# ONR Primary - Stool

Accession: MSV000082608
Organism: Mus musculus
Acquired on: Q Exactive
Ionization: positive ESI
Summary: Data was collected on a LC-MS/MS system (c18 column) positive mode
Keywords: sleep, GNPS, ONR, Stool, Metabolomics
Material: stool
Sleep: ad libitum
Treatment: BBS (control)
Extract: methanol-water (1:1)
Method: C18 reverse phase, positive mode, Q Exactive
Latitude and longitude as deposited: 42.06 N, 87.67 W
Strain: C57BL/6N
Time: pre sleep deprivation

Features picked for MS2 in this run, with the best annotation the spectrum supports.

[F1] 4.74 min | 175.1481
55.0547 = 1
67.0545 = 4 C5H7+
69.0702 = 3 C5H9+
79.0543 = 3 C6H7+ (C7H12 lost)
81.0700 = 13 C6H9+ (C7H10 lost)
91.0542 = 11 C7H7+ (C6H12 lost)
93.0699 = 11 C7H9+ (C6H10 lost)
95.0856 = 10 C7H11+ (C6H8 lost)
105.0698 = 18 C8H9+ (C5H10 lost)
107.0856 = 7 C8H11+ (C5H8 lost)
119.0855 = 41 C9H11+ (C4H8 lost)
131.0857 = 3 C10H11+ (C3H8 lost)
132.0801 = 1
132.0891 = 1
133.1011 = 36 C10H13+ (C3H6 lost)
147.1168 = 19 C11H15+ (C2H4 lost)
157.1011 = 3
175.1481 = 100 C13H19+ (precursor)
-> Composition C13H19+; not identified further. Possibly formed in the source.

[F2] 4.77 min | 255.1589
57.0704 = 7 C4H9+
95.0856 = 6 C7H11+
107.0854 = 3
109.1012 = 19 C8H13+
111.0804 = 3
125.0960 = 6 C8H13O+
135.0805 = 4 C9H11O+
137.0961 = 7 C9H13O+
139.0754 = 11 C8H11O2+
149.1325 = 13 C11H17+
151.1481 = 10 C11H19+
167.1428 = 9 C11H19O+ (C3H4O3 lost)
175.1490 = 3
191.1431 = 4
193.1587 = 5 C13H21O+ (CH2O3 lost)
195.1379 = 100 C12H19O2+ (C2H4O2 lost)
196.1418 = 5
255.1572 = 6 C14H23O4+ (precursor)
-> Ion C14H23O4+, likely [M+H]+ of C14H22O4; structure open.

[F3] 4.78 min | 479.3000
95.0855 = 9 C7H11+
99.0436 = 8 C5H7O2+
107.0856 = 6 C8H11+
133.1012 = 6 C10H13+
145.1011 = 11 C11H13+
147.1168 = 9 C11H15+
169.1012 = 8 C13H13+
175.1123 = 6 C12H15O+
185.1325 = 6 C14H17+
195.1170 = 6 C15H15+
241.1950 = 24 C18H25+
251.1792 = 41 C19H23+
269.1896 = 100 C19H25O+
270.1942 = 11
287.2002 = 90 C19H27O2+
288.2031 = 11
305.2106 = 58 C19H29O3+
479.3037 = 18 C27H43O7+ (precursor)
-> Ion C27H43O7+, likely [M+H]+ of C27H42O7; structure open.

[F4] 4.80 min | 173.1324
67.0544 = 2 C5H7+
91.0542 = 2 C7H7+ (C6H10 lost)
98.9841 = 2
105.0698 = 5 C8H9+ (C5H8 lost)
109.1011 = 1 C8H13+ (C5H4 lost)
117.0699 = 9 C9H9+ (C4H8 lost)
119.0852 = 2 C9H11+ (C4H6 lost)
122.0193 = 7
129.0699 = 2 C10H9+ (C3H8 lost)
131.0494 = 2
131.0854 = 36 C10H11+ (C3H6 lost)
131.9299 = 2
145.0645 = 6
145.1011 = 23 C11H13+ (C2H4 lost)
149.9406 = 8
150.0141 = 9
158.1089 = 10 C12H14+•
173.1325 = 100 C13H17+ (precursor)
-> Composition C13H17+; not identified further.
Ranked candidates: 4,6,7-trimethyl-1,2,3,4-tetrahydronaphthalen-1-ol, Cc1cc2c(cc1C)C(O)CCC2C as [M+H-H2O]+ (0.05); 2,2,4,7-tetramethyl-1,3-dihydroinden-1-ol, Cc1ccc(C)c2c1CC(C)(C)C2O as [M+H-H2O]+ (0.04); 1,1,6-Trimethyl-1,2-dihydronaphthalene, Cc1ccc2c(c1)C=CCC2(C)C as [M+H]+ (0.03); not listed (0.88)

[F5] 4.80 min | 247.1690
81.0700 = 30 C6H9+
95.0853 = 38 C7H11+
105.0700 = 26 C8H9+
119.0856 = 28 C9H11+
131.0850 = 33 C10H11+
133.1011 = 54 C10H13+
143.0852 = 46 C11H11+
145.1012 = 41 C11H13+
147.1165 = 25 C11H15+
159.1169 = 47 C12H15+ (C4H8O2 lost)
169.1013 = 25 C13H13+ (C3H10O2 lost)
171.1168 = 100 C13H15+ (C3H8O2 lost)
187.1478 = 86 C14H19+ (C2H4O2 lost)
201.1642 = 30 C15H21+ (CH2O2 lost)
211.1483 = 37 C16H19+ (2 H2O lost)
224.1252 = 26
229.1593 = 29 C16H21O+ (H2O lost)
247.1693 = 77 C16H23O2+ (precursor)
-> Composition C16H23O2+; not identified further.

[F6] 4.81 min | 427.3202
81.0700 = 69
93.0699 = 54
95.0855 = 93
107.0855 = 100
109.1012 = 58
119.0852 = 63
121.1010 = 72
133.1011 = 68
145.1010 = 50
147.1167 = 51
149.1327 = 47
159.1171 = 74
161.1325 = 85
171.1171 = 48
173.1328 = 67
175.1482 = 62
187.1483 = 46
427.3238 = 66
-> Unassigned.

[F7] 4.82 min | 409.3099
81.0700 = 41 C6H9+
95.0855 = 55 C7H11+
105.0699 = 33 C8H9+
107.0855 = 36 C8H11+
109.1012 = 31 C8H13+
119.0856 = 49 C9H11+
121.1014 = 33 C9H13+
133.1011 = 44 C10H13+
145.1012 = 38 C11H13+
147.1164 = 34 C11H15+
157.1015 = 31 C12H13+
159.1167 = 50 C12H15+
161.1327 = 45 C12H17+
173.1326 = 46 C13H17+
187.1483 = 37 C14H19+
199.1481 = 44 C15H19+
391.2992 = 35 C28H39O+ (H2O lost)
409.3093 = 100 C28H41O2+ (precursor)
-> Composition C28H41O2+; not identified further.

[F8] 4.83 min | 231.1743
81.0701 = 10 C6H9+
93.0697 = 10 C7H9+
95.0855 = 19 C7H11+
105.0700 = 22 C8H9+
107.0855 = 28 C8H11+
109.1014 = 12 C8H13+
119.0857 = 27 C9H11+
121.1010 = 11 C9H13+
131.0853 = 20 C10H11+
133.1009 = 19 C10H13+ (C6H10O lost)
135.1174 = 10 C10H15+ (C6H8O lost)
145.1010 = 22 C11H13+ (C5H10O lost)
147.1171 = 19 C11H15+ (C5H8O lost)
157.1011 = 34 C12H13+ (C4H10O lost)
171.1171 = 30 C13H15+ (C3H8O lost)
185.1325 = 21 C14H17+ (C2H6O lost)
213.1633 = 38 C16H21+ (H2O lost)
231.1746 = 100 C16H23O+ (precursor)
-> Composition C16H23O+; not identified further.

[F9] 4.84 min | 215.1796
74.0967 = 4
81.0702 = 4 C6H9+
95.0853 = 5 C7H11+
105.0700 = 12 C8H9+
107.0856 = 5 C8H11+
117.0699 = 3 C9H9+ (C7H14 lost)
119.0856 = 14 C9H11+ (C7H12 lost)
121.1014 = 4 C9H13+ (C7H10 lost)
131.0857 = 11 C10H11+ (C6H12 lost)
133.1016 = 12 C10H13+ (C6H10 lost)
145.1011 = 23 C11H13+ (C5H10 lost)
157.1012 = 4 C12H13+ (C4H10 lost)
159.1168 = 25 C12H15+ (C4H8 lost)
171.1174 = 5 C13H15+ (C3H8 lost)
173.1325 = 14 C13H17+ (C3H6 lost)
187.1488 = 5 C14H19+ (C2H4 lost)
197.1337 = 4
215.1795 = 100 C16H23+ (precursor)
-> Composition C16H23+; not identified further.

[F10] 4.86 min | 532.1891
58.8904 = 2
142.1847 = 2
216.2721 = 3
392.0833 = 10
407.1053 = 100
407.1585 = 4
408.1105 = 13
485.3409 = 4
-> Not annotated.

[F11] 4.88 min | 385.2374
81.0699 = 6 C6H9+
93.0698 = 5 C7H9+
95.0855 = 6 C7H11+
107.0853 = 5 C8H11+
109.1010 = 6 C8H13+
119.0856 = 5 C9H11+
121.1008 = 6 C9H13+
145.1010 = 6 C11H13+
155.0854 = 5 C12H11+
173.0960 = 10 C12H13O+
207.1167 = 6 C16H15+
216.1142 = 10 C14H16O2+•
266.1664 = 5 C19H22O+•
309.1847 = 4 C21H25O2+ (C3H8O2 lost)
323.2005 = 6 C22H27O2+ (C2H6O2 lost)
367.2269 = 27 C24H31O3+ (H2O lost)
367.3006 = 6
385.2373 = 100 C24H33O4+ (precursor)
-> Composition C24H33O4+; not identified further. Likely class: Steroids and steroid derivatives.

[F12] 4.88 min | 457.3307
81.0700 = 37 C6H9+
95.0855 = 58 C7H11+
107.0855 = 49 C8H11+
109.1011 = 44 C8H13+
119.0855 = 51 C9H11+
121.1011 = 43 C9H13+
145.1013 = 47 C11H13+
147.1167 = 40 C11H15+
149.0961 = 100 C10H13O+
159.1165 = 51 C12H15+
161.1326 = 35 C12H17+
173.1321 = 61 C13H17+
175.1484 = 36 C13H19+
187.1478 = 45 C14H19+
201.1633 = 52 C15H21+
393.3157 = 40
439.3223 = 35 C29H43O3+ (H2O lost)
457.3327 = 47 C29H45O4+ (precursor)
-> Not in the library, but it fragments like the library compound (CC(=CCCC(C)C1CCC2(C)C3=CCC4C(C)(C)C(=O)CCC4(C)C3CCC12C)C(=O)O) offset by +1.9793 = +O -CH2. That gives C29H44O4 ([M+H]+). The link is tentative.

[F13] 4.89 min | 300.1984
67.0547 = 21 C5H7+
69.0700 = 25 C5H9+
79.0544 = 37 C6H7+
81.0699 = 48 C6H9+
83.0858 = 15 C6H11+
93.0699 = 42 C7H9+
95.0856 = 29 C7H11+
105.0704 = 15 C8H9+
107.0854 = 54 C8H11+
109.1014 = 9 C8H13+
121.1011 = 31 C9H13+
139.0757 = 14 C8H11O2+
149.0965 = 13 C10H13O+
161.1328 = 15 C12H17+
163.1481 = 100 C12H19+
187.1485 = 9 C14H19+
205.1589 = 17 C14H21O+ (C2H9NOS lost)
283.1735 = 31 C16H27O2S+ (NH3 lost)
-> Composition C16H30NO2S+; not identified further.

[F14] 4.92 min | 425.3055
81.0700 = 54 C6H9+
95.0855 = 96 C7H11+
107.0854 = 62 C8H11+
109.1012 = 48 C8H13+
119.0855 = 63 C9H11+
121.1011 = 52 C9H13+
133.1010 = 51 C10H13+
135.1165 = 47 C10H15+
147.1167 = 53 C11H15+
159.1168 = 100 C12H15+
161.1325 = 56 C12H17+
163.1483 = 53 C12H19+
173.1325 = 68 C13H17+
175.1480 = 69 C13H19+
187.1480 = 54 C14H19+
371.2581 = 50
407.2943 = 48 C28H39O2+ (H2O lost)
425.3026 = 85 C28H41O3+ (precursor)
-> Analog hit: enoxolone | CC1(C(=O)O)CCC2(C)CCC3(C)C(=CC(=O)C4C5(C)CCC(O)C(C)(C)C5CCC43C)C2C1 | [M+H-H2O]+ | delta -28.0313 | -C2H4. Ion formula C28H41O3+. The link is tentative.

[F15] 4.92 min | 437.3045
95.0855 = 38 C7H11+
107.0855 = 24 C8H11+
119.0855 = 34 C9H11+
121.1011 = 21 C9H13+
133.1011 = 28 C10H13+
145.1011 = 38 C11H13+
147.1167 = 27 C11H15+
149.1325 = 21 C11H17+
157.1012 = 23 C12H13+
159.1168 = 100 C12H15+
161.1324 = 29 C12H17+
173.1325 = 35 C13H17+
175.1481 = 41 C13H19+
185.1324 = 33 C14H17+
187.1480 = 66 C14H19+
189.1636 = 25 C14H21+
201.1637 = 32 C15H21+
437.3036 = 86 C29H41O3+ (precursor)
-> Composition C29H41O3+; not identified further.

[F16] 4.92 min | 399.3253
67.0545 = 12 C5H7+
69.0702 = 16 C5H9+
81.0700 = 20 C6H9+
95.0855 = 23 C7H11+
107.0856 = 19 C8H11+
109.1012 = 100 C8H13+
121.1016 = 13 C9H13+
127.1118 = 47 C8H15O+
145.1014 = 17 C11H13+
157.1015 = 12 C12H13+
159.1169 = 15 C12H15+
171.1170 = 15 C13H15+
173.1329 = 12 C13H17+
225.1646 = 18 C17H21+
255.2114 = 21 C19H27+
363.3054 = 25 C27H39+ (2 H2O lost)
381.3153 = 33 C27H41O+ (H2O lost)
399.3286 = 42 C27H43O2+ (precursor)
-> Composition C27H43O2+; not identified further. Likely class: Steroids and steroid derivatives.
Ranked candidates: CC(CCC1OC1(C)C)C1CCC2C3=CC=C4CC(O)CCC4(C)C3CCC21C as [M+H]+ (0.06); CC(C)CCC(O)C(C)(O)C1CCC2C3=CC=C4CC(O)CCC4(C)C3CCC21C as [M+H-H2O]+ (0.05); not listed (0.89)

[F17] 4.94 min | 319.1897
81.0699 = 6 C6H9+
93.0699 = 8 C7H9+
95.0856 = 6 C7H11+
97.1013 = 7 C7H13+
109.1011 = 8 C8H13+
121.1012 = 7 C9H13+
149.0961 = 15 C10H13O+
165.0910 = 100 C10H13O2+
177.0909 = 14 C11H13O2+
189.0911 = 10 C12H13O2+
191.1059 = 6 C12H15O2+
203.1065 = 22 C13H15O2+
209.1327 = 26 C16H17+
273.1483 = 6 C17H21O3+ (C2H6O lost)
283.1689 = 17 C19H23O2+ (2 H2O lost)
295.1654 = 12
301.1793 = 24 C19H25O3+ (H2O lost)
319.1908 = 8 C19H27O4+ (precursor)
-> Composition C19H27O4+; not identified further.

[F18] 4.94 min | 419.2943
81.0701 = 18 C6H9+
95.0856 = 21 C7H11+
119.0854 = 25 C9H11+
131.0857 = 20 C10H11+
133.1011 = 15 C10H13+
145.1012 = 31 C11H13+
157.1012 = 16 C12H13+
159.1168 = 22 C12H15+
161.1322 = 23 C12H17+
171.1166 = 17 C13H15+
173.1324 = 38 C13H17+
175.1485 = 15 C13H19+
185.1324 = 52 C14H17+
187.1479 = 60 C14H19+
199.1477 = 26 C15H19+
201.1635 = 16 C15H21+
233.1538 = 23 C15H21O2+
419.2933 = 100 C29H39O2+ (precursor)
-> Composition C29H39O2+; not identified further.

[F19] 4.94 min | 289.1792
93.0700 = 20 C7H9+
95.0855 = 34 C7H11+
107.0854 = 38 C8H11+
119.0855 = 20 C9H11+
121.1010 = 37 C9H13+
123.0802 = 21 C8H11O+
133.1009 = 27 C10H13+
145.1008 = 19 C11H13+
147.1166 = 22 C11H15+
159.1166 = 27 C12H15+
173.1322 = 18 C13H17+
199.1477 = 22 C15H19+ (C3H6O3 lost)
201.1637 = 30 C15H21+ (C3H4O3 lost)
215.1793 = 32 C16H23+ (C2H2O3 lost)
225.1636 = 71 C17H21+ (CH2O2 + H2O lost)
243.1741 = 50 C17H23O+ (CH2O2 lost)
271.1691 = 100 C18H23O2+ (H2O lost)
289.1798 = 78 C18H25O3+ (precursor)
-> Composition C18H25O3+; not identified further.
Ranked candidates for C18H24O3 [M+H]+: CC1(C)C2CCC3CCCC4C(C=O)C(C(=O)O)=C(C2)C341 (0.06); CC1C=C2C3C(CCC2(C)C)OC(=O)C32CCC(=O)C12C (0.05); Hynapene C, CC1CC(C)C2C(=O)C(C)(C=CC=CC(=O)O)C=CC2C1 (0.05); CC12CCCC3(C)C(CC1)CC1=C(C(=O)O)C(C=O)CC123 (0.04); Fusaketide A, CC1CCC2C(C=CC3C4C(C)OC(=O)C4C(=O)C32C)C1 (0.04); not listed (0.76)

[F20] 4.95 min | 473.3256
95.0855 = 22 C7H11+
107.0855 = 18 C8H11+
119.0855 = 21 C9H11+
135.1167 = 26 C10H15+
145.1011 = 25 C11H13+
149.0961 = 100 C10H13O+
159.1169 = 22 C12H15+
161.1323 = 20 C12H17+
173.1325 = 28 C13H17+
175.1480 = 21 C13H19+
185.1324 = 30 C14H17+
187.1480 = 36 C14H19+
191.1428 = 17 C13H19O+
199.1483 = 18 C15H19+
217.1584 = 15 C15H21O+
233.1535 = 17 C15H21O2+
409.3103 = 16 C28H41O2+ (CH2O2 + H2O lost)
427.3200 = 24
-> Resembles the [M+H]+ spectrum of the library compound (C=C(C)C1CCC2(C(=O)O)CCC3(C)C(CCC4C5(C)CCC(=O)C(C)(C)C5C(O)CC43C)C12, m/z 471.3469); the precursor differs by +O -CH2. Ion C29H45O5+, neutral C29H44O5. The scaffold is a hypothesis.

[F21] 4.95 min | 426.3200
81.0700 = 23 C6H9+
95.0855 = 33 C7H11+
107.0855 = 25 C8H11+
109.1012 = 22 C8H13+
119.0855 = 21 C9H11+
121.1011 = 19 C9H13+
135.1166 = 26 C10H15+
145.1012 = 18 C11H13+
149.0961 = 31 C10H13O+
159.1168 = 42 C12H15+
161.1324 = 18 C12H17+
163.1481 = 27 C12H19+
173.1325 = 22 C13H17+
175.1481 = 31 C13H19+
187.1481 = 18 C14H19+
189.1637 = 22 C14H21+
355.2632 = 100 C24H35O2+ (H9NO3 lost)
373.2739 = 28 C24H37O3+ (2 H2O + NH3 lost)
-> Ion C24H44NO5+, likely [M+NH4]+ of C24H40O5; structure open. Likely class: Steroids and steroid derivatives.

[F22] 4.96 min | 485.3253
81.0700 = 33 C6H9+
95.0855 = 60 C7H11+
107.0854 = 38 C8H11+
109.1012 = 33 C8H13+
119.0855 = 75 C9H11+
121.1010 = 42 C9H13+
133.1011 = 35 C10H13+
145.1011 = 61 C11H13+
147.1168 = 42 C11H15+
159.1168 = 53 C12H15+
161.1324 = 43 C12H17+
173.1324 = 73 C13H17+
175.1480 = 48 C13H19+
185.1328 = 34
187.1480 = 100 C14H19+
201.1638 = 45 C15H21+
233.1536 = 64 C15H21O2+
421.3106 = 32 C29H41O2+ (CH2O2 + H2O lost)
-> Level 3: related to the [M+H-H2O]+ ion of Asiatic Acid, CC1CCC2(C(=O)O)CCC3(C)C(=CCC4C5(C)CC(O)C(O)C(C)(CO)C5CCC43C)C2C1C, with +O -H2 (+13.9793 Da). That gives C30H45O5+. Probably CH2 oxidized to a carbonyl; the site is not known. The formula is firmer than the structure.

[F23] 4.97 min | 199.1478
57.0339 = 3
69.0703 = 3 C5H9+
74.0968 = 8
81.0700 = 1
91.0542 = 1 C7H7+
100.0758 = 4
105.0699 = 1
119.0857 = 2 C9H11+ (C6H8 lost)
129.0696 = 4 C10H9+ (C5H10 lost)
142.0777 = 3
143.0855 = 17 C11H11+ (C4H8 lost)
145.1011 = 1
157.1013 = 32 C12H13+ (C3H6 lost)
158.1070 = 3
170.1089 = 1
171.1166 = 13 C13H15+ (C2H4 lost)
184.1247 = 3
199.1481 = 100 C15H19+ (precursor)
-> Composition C15H19+; not identified further.

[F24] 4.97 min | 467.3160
95.0855 = 61 C7H11+
107.0855 = 44 C8H11+
109.1012 = 38 C8H13+
119.0855 = 53 C9H11+
133.1010 = 39 C10H13+
145.1013 = 57 C11H13+
147.1168 = 43 C11H15+
159.1170 = 52 C12H15+
161.1322 = 38 C12H17+
173.1325 = 65 C13H17+
187.1482 = 81 C14H19+
199.1476 = 46 C15H19+
201.1637 = 41 C15H21+
233.1532 = 42
413.3046 = 100
414.3085 = 53
421.3104 = 44 C29H41O2+ (CH2O2 lost)
467.3167 = 40 C30H43O4+ (precursor)
-> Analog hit: Asiatic Acid | CC1CCC2(C(=O)O)CCC3(C)C(=CCC4C5(C)CC(O)C(O)C(C)(CO)C5CCC43C)C2C1C | [M+H-H2O]+ | delta -4.0313 | -H4. Ion formula C30H43O4+. Treat the relationship as a lead only.

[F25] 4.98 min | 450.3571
81.0702 = 19 C6H9+
95.0854 = 36 C7H11+
105.0700 = 18 C8H9+
107.0854 = 27 C8H11+
119.0856 = 33 C9H11+
121.1012 = 20 C9H13+
133.1014 = 18 C10H13+
145.1012 = 20 C11H13+
147.1172 = 26 C11H15+
157.1015 = 18 C12H13+
159.1169 = 43 C12H15+
173.1327 = 25 C13H17+
185.1326 = 28 C14H17+
187.1485 = 20 C14H19+
199.1484 = 22 C15H19+
213.1642 = 24 C16H21+
397.3100 = 100 C27H41O2+ (2 H2O + NH3 lost)
415.3212 = 19 C27H43O3+ (H2O + NH3 lost)
-> Composition C27H48NO4+; not identified further. Likely class: Steroids and steroid derivatives.

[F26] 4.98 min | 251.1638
67.0546 = 6 C5H7+
81.0703 = 21 C6H9+
93.0700 = 7 C7H9+
95.0859 = 20 C7H11+
99.0806 = 30 C6H11O+
107.0860 = 17 C8H11+
109.1014 = 8 C8H13+
119.0861 = 7 C9H11+
135.1171 = 8 C10H15+
145.1006 = 26 C11H13+
163.1481 = 41 C12H19+ (C3H4O3 lost)
187.1481 = 100 C14H19+ (CH2O2 + H2O lost)
188.1521 = 6
195.1170 = 6
205.1604 = 15
209.1331 = 7
233.1537 = 32 C15H21O2+ (H2O lost)
251.1653 = 76 C15H23O3+ (precursor)
-> Composition C15H23O3+; not identified further.

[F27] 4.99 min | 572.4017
59.0496 = 76 C3H7O+
81.0700 = 2
85.9590 = 2
103.0752 = 16 C5H11O2+
117.0910 = 7 C6H13O2+
131.0703 = 100 C6H11O3+
132.0740 = 3
175.1331 = 3
183.1186 = 2
189.1119 = 4
205.1236 = 2
448.1400 = 2
561.3745 = 2
-> Ion C27H58NO11+, likely [M+NH4]+ of C27H54O11; structure open.
Ranked candidates for C27H54O11 [M+NH4]+: CC(O)COC(C)COC(C)COC(C)COC(C)COC(C)COC(C)COC(C)COC(C)C(=O)O (in silico) (0.10); CC(O)COC(C)COC(C)COC(C)C(=O)OC(C)COC(C)COC(C)COC(C)COC(C)CO (0.08); CC(O)COC(C)COC(C)COC(C)COC(C)COC(C)COC(C)COC(C)COCCC(=O)O (0.07); not listed (0.75)

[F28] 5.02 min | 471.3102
81.0699 = 31
95.0856 = 56 C7H11+
107.0855 = 50 C8H11+
119.0856 = 54 C9H11+
121.1011 = 52 C9H13+
133.1011 = 47 C10H13+
145.1009 = 60 C11H13+
147.1167 = 45 C11H15+
159.1168 = 45 C12H15+
161.1325 = 40 C12H17+
173.1324 = 73 C13H17+
175.1479 = 77 C13H19+
187.1480 = 70 C14H19+
233.1532 = 34
407.2940 = 50
425.3036 = 31
453.2967 = 37
471.3087 = 100 C29H43O5+ (precursor)
-> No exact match. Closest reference: Arjungenin, CC1(C)CCC2(C(=O)O)CCC3(C)C(=CCC4C5(C)CC(O)C(O)C(C)(CO)C5CCC43C)C2C1O ([M+H-H2O]+ 487.3418), shifted by -16.0313 (-CH4). Ion formula C29H43O5+. The formula is firmer than the structure.

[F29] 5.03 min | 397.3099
81.0700 = 15 C6H9+
95.0856 = 15 C7H11+
97.1012 = 10 C7H13+
105.0696 = 10 C8H9+
107.0853 = 12 C8H11+
109.1010 = 11 C8H13+
119.0854 = 11 C9H11+
121.1012 = 12 C9H13+
133.1008 = 12 C10H13+
145.1010 = 18 C11H13+
147.1168 = 10 C11H15+
159.1171 = 15 C12H15+
161.1325 = 11 C12H17+
173.1324 = 10 C13H17+
213.1637 = 13 C16H21+
227.1793 = 10 C17H23+
255.2101 = 12 C19H27+
397.3101 = 100 C27H41O2+ (precursor)
-> Composition C27H41O2+; not identified further. Likely class: Steroids and steroid derivatives.
